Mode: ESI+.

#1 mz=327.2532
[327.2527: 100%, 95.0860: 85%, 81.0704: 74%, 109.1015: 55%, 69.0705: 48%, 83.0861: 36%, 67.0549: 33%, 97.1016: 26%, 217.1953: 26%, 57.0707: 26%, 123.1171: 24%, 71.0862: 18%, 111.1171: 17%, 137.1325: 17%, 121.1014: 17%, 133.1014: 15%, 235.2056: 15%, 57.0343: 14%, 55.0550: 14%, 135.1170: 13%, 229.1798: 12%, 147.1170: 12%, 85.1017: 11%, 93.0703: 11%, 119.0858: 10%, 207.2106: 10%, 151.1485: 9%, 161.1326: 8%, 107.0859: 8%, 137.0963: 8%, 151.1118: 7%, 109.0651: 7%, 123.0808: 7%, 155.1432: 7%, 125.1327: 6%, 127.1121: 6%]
The ion is C19H35O4+. tR 9.3 min.

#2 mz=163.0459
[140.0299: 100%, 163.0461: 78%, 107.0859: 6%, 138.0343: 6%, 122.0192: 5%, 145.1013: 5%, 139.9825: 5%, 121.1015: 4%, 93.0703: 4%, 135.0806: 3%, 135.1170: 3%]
Not annotated. tR 8.8 min.

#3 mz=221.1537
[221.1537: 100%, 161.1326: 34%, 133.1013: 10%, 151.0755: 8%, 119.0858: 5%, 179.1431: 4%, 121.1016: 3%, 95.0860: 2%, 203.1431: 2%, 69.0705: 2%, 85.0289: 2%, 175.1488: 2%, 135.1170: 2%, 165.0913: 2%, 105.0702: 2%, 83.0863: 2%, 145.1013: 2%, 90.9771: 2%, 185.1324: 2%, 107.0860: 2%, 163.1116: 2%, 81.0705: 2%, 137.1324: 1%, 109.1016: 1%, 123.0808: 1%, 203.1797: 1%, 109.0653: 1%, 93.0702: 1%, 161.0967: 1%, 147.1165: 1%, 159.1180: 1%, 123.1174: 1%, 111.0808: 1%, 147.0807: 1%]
The ion is C14H21O2+. tR 9.4 min.

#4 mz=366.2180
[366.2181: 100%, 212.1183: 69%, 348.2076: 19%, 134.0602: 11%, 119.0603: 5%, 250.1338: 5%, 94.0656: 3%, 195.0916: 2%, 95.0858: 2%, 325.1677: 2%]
Likely formula C22H27N3O2 ([M+H]+, ion C22H28N3O2+). Class: Benzene and substituted derivatives. tR 8.3 min.

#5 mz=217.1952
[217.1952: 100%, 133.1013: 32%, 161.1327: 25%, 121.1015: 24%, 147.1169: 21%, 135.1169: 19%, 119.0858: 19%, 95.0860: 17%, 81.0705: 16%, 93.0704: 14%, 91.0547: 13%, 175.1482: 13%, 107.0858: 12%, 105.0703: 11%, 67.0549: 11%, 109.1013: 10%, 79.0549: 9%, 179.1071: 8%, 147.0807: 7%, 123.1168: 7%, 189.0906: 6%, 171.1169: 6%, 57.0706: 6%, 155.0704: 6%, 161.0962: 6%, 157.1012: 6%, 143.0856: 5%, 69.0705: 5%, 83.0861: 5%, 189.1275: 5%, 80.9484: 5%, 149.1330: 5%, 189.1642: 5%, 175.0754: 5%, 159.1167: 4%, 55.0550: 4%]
The ion is C16H25+. tR 8.4 min.

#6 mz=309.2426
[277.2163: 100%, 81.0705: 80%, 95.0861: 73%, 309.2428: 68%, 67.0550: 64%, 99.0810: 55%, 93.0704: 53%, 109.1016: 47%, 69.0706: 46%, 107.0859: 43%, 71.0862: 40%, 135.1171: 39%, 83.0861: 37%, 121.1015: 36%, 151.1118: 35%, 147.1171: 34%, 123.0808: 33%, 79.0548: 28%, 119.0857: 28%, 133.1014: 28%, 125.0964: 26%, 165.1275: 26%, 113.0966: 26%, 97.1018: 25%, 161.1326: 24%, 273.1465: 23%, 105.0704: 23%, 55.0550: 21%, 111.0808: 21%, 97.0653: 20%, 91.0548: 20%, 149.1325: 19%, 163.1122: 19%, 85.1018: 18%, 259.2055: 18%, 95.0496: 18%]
The ion is C19H33O3+. Class: Fatty Acyls. tR 8.8 min.

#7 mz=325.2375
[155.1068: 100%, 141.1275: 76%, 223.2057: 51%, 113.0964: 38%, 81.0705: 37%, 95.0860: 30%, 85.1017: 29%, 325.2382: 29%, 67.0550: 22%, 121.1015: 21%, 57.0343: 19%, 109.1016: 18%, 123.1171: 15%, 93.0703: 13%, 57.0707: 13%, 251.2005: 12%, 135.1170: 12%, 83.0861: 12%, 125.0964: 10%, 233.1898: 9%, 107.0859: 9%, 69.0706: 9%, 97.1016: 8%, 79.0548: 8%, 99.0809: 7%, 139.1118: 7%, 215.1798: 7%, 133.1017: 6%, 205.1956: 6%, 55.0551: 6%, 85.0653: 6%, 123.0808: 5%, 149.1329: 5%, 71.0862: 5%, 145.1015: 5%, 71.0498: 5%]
The ion is C19H33O4+. tR 8.5 min.

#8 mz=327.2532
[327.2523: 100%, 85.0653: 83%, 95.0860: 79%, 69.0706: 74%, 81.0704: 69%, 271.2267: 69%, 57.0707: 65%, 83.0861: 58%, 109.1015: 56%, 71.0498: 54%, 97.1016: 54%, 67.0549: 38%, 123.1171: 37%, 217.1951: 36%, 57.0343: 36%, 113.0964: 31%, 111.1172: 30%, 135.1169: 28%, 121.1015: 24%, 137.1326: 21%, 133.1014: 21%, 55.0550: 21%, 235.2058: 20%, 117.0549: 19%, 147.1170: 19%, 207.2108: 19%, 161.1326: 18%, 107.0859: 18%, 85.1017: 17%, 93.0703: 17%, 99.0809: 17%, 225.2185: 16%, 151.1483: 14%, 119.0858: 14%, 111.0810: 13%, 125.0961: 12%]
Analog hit: MG 16:1 | [M+H-H2O]+ | delta +15.9949 | +O. That gives C19H35O4+. The formula is firmer than the structure. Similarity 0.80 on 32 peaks. tR 8.8 min.

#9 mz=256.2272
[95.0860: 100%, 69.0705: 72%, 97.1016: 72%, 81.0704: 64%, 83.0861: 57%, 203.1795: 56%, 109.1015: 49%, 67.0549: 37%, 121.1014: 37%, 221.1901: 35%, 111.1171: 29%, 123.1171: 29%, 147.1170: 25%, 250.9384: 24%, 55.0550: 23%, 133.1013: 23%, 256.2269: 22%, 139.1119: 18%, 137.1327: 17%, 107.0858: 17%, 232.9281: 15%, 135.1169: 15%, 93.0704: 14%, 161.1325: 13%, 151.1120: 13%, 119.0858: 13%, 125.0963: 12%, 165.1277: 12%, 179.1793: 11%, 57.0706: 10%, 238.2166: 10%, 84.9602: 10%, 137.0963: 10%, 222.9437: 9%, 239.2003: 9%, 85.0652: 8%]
The ion is C15H30NO2+. tR 9.4 min.

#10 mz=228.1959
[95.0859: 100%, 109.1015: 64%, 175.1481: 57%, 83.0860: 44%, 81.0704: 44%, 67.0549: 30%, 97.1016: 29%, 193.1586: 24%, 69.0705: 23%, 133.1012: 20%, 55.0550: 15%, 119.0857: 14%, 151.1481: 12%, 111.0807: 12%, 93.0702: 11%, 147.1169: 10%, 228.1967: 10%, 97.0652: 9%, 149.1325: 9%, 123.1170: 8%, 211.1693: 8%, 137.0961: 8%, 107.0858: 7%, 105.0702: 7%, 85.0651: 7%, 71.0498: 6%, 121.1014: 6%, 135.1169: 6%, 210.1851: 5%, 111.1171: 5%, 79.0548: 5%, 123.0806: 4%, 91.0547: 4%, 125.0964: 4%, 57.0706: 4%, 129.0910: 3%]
The ion is C13H26NO2+. Class: Fatty Acyls. tR 8.4 min.

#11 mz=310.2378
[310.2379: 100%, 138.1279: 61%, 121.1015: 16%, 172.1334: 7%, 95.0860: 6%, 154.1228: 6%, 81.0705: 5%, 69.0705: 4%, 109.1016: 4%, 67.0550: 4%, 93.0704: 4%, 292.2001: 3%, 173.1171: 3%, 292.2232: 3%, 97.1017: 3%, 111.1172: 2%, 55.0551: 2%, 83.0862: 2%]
The ion is C18H32NO3+. tR 9.3 min.

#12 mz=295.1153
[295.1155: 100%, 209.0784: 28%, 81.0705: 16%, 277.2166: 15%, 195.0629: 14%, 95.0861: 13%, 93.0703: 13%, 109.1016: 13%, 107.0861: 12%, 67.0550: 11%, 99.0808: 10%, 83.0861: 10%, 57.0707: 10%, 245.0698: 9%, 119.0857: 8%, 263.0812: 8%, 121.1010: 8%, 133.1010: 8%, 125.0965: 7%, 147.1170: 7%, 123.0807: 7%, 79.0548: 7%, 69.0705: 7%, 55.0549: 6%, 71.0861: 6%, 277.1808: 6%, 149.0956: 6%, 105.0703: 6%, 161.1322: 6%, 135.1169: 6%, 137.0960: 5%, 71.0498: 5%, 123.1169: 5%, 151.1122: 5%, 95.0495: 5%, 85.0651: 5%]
The ion is C13H20NaO6+. Another ion of the same compound would help confirm this. tR 8.5 min.

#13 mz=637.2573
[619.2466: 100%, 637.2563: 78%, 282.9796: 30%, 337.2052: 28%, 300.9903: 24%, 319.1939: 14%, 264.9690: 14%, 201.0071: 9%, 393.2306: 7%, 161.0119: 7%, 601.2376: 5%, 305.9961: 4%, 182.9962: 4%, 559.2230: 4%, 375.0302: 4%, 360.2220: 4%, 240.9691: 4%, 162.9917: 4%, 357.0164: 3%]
C32H40F3N2O6S+ fits the precursor and fragments; [M+H]+ of C32H39F3N2O6S. Structure not assigned. tR 8.9 min.

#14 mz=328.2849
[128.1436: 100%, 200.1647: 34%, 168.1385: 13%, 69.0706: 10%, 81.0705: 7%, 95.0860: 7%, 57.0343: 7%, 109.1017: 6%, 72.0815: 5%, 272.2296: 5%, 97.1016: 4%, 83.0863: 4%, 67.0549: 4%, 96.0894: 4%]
Likely formula C19H37NO3 ([M+H]+, ion C19H38NO3+). tR 8.8 min.

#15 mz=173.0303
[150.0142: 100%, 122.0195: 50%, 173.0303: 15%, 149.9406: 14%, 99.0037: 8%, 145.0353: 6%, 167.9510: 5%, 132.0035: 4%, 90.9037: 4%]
Not annotated. tR 8.5 min.

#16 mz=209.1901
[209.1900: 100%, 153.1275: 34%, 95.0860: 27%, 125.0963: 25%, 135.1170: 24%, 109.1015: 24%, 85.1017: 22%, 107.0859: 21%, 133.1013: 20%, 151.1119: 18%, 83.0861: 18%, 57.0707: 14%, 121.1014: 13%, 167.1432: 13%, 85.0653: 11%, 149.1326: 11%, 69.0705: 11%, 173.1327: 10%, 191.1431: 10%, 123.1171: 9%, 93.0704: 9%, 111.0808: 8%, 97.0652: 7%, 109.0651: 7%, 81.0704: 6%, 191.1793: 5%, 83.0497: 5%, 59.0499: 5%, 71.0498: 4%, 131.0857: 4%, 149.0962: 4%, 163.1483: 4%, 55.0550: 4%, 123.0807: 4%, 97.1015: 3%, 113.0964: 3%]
The ion is C14H25O+. tR 9.1 min.

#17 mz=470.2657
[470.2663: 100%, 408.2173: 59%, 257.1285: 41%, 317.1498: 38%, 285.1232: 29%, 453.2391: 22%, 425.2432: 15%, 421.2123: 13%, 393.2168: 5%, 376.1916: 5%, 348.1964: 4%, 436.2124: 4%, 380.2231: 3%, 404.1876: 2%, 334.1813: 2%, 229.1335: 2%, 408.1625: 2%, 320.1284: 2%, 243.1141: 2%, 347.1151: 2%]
The ion is C26H36N3O5+. tR 8.8 min.

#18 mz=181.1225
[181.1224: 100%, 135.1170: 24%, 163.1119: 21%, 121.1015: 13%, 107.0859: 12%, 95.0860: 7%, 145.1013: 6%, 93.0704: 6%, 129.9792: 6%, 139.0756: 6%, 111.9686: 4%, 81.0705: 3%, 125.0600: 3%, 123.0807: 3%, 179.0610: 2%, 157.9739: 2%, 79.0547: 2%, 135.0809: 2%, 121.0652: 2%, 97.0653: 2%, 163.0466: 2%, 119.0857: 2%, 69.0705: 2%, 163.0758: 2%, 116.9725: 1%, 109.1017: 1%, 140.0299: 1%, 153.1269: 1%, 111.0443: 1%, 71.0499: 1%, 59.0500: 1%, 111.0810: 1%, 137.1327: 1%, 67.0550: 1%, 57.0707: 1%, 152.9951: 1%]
[M+H]+, C11H16O2, CC1(C)CCCC2(C)OC(=O)C=C12, Dihydroactinidiolide [level 2]. Belongs to Organoheterocyclic compounds > Benzofurans. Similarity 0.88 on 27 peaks. tR 8.7 min.

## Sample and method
Source given for the study: environmental samples
Study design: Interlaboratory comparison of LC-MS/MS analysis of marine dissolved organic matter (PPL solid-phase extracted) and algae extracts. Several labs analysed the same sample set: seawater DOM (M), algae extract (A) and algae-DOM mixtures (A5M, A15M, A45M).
Method: laboratory 7
Extract: PPL solid-phase extraction
Material: algae extract
Project: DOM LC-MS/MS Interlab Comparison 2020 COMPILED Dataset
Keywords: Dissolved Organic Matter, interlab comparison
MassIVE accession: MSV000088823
